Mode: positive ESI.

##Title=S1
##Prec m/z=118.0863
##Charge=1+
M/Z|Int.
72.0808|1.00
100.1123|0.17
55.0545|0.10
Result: Composition C5H12NO2+; not identified further. Likely class: Carboxylic acids and derivatives. Eluted at 7.9 min.
Peak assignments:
- 72.0808 = C4H10N+ loss of CH2O2
- 55.0545 = C4H7+ loss of CH5NO2

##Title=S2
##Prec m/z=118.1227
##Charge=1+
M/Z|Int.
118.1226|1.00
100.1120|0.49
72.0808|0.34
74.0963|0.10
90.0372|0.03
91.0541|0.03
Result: Ion C6H16NO+, likely [M+H]+ of C6H15NO; structure open. Eluted at 8.1 min.
Candidates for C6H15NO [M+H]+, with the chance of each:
- N,N-Diethylethanolamine, CCN(CC)CCO (36%)
- 3-(ethylamino)butan-2-ol, CCNC(C)C(C)O (7%)
- none of these (57%)
Peak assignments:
- 118.1226 = C6H16NO+ (precursor)
- 100.1120 = C6H14N+ loss of H2O
- 74.0963 = C4H12N+ loss of C2H4O
- 72.0808 = C4H10N+ loss of C2H6O

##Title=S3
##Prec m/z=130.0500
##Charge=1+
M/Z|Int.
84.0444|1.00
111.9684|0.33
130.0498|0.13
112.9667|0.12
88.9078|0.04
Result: Ion C5H8NO3+, likely [M+H]+ of C5H7NO3; structure open. Eluted at 9.1 min.
Candidates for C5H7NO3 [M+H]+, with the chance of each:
- Pyroglutamic acid, O=C1CCC(C(=O)O)N1 (45%)
- none of these (55%)
Peak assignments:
- 130.0498 = C5H8NO3+ (precursor)
- 84.0444 = C4H6NO+ loss of CH2O2

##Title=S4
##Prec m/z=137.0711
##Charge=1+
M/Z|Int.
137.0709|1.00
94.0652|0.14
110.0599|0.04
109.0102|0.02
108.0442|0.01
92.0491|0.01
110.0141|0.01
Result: Level 2: 1-Methylnicotinamide | C7H9N2O | [M]+ | C[n+]1cccc(C(N)=O)c1. (Organoheterocyclic compounds / Pyridines and derivatives). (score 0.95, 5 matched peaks). Eluted at 10.5 min.
Peak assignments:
- 137.0709 = C7H9N2O+ (precursor)
- 110.0599 = C6H8NO+ loss of HCN
- 108.0442 = C6H6NO+ loss of CH3N
- 94.0652 = C6H8N+ loss of HNCO
- 92.0491 = C6H6N+ loss of CH3NO

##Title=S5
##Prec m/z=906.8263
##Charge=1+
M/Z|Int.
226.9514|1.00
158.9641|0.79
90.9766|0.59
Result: No annotation. Eluted at 11.9 min.

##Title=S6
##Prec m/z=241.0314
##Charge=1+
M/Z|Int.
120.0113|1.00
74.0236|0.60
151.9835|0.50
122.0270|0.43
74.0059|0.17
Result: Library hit: Cystine; C6H12N2O4S2; [M+H]+; NC(CSSCC(N)C(=O)O)C(=O)O. Class: Organic acids and derivatives / Carboxylic acids and derivatives. Eluted at 15.3 min.
Peak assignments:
- 151.9835 = C3H6NO2S2+ loss of C3H7NO2
- 122.0270 = C3H8NO2S+
- 120.0113 = C3H6NO2S+
- 74.0236 = C2H4NO2+
- 74.0059 = C2H4NS+

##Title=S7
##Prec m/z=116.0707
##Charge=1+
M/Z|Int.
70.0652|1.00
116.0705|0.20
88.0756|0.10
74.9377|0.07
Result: Composition C5H10NO2+; not identified further. Likely class: Carboxylic acids and derivatives. May be an in-source fragment. Eluted at 20.8 min.
Peak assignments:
- 116.0705 = C5H10NO2+ (precursor)
- 88.0756 = C4H10NO+ loss of CO
- 70.0652 = C4H8N+ loss of CH2O2

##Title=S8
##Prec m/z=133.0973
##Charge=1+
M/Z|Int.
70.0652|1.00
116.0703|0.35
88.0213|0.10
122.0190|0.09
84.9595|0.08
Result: Ion C5H13N2O2+, likely [M+H]+ of C5H12N2O2; structure open. Likely class: Carboxylic acids and derivatives. Eluted at 21.0 min.
Candidates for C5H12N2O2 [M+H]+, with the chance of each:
- Ornithine, NCCCC(N)C(=O)O (49%)
- none of these (51%)
Peak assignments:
- 116.0703 = C5H10NO2+ loss of NH3
- 70.0652 = C4H8N+ loss of CH5NO2

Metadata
Species: Mus musculus
Study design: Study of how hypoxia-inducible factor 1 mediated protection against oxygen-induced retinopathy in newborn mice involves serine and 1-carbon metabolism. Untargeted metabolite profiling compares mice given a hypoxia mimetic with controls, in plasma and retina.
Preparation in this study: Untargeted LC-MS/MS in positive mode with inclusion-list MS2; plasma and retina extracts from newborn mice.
Sample: method: positive mode LC-MS/MS
Data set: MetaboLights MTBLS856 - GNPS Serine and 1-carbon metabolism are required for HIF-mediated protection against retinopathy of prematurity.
Keywords: GNPS Metabolomics MetaboLights
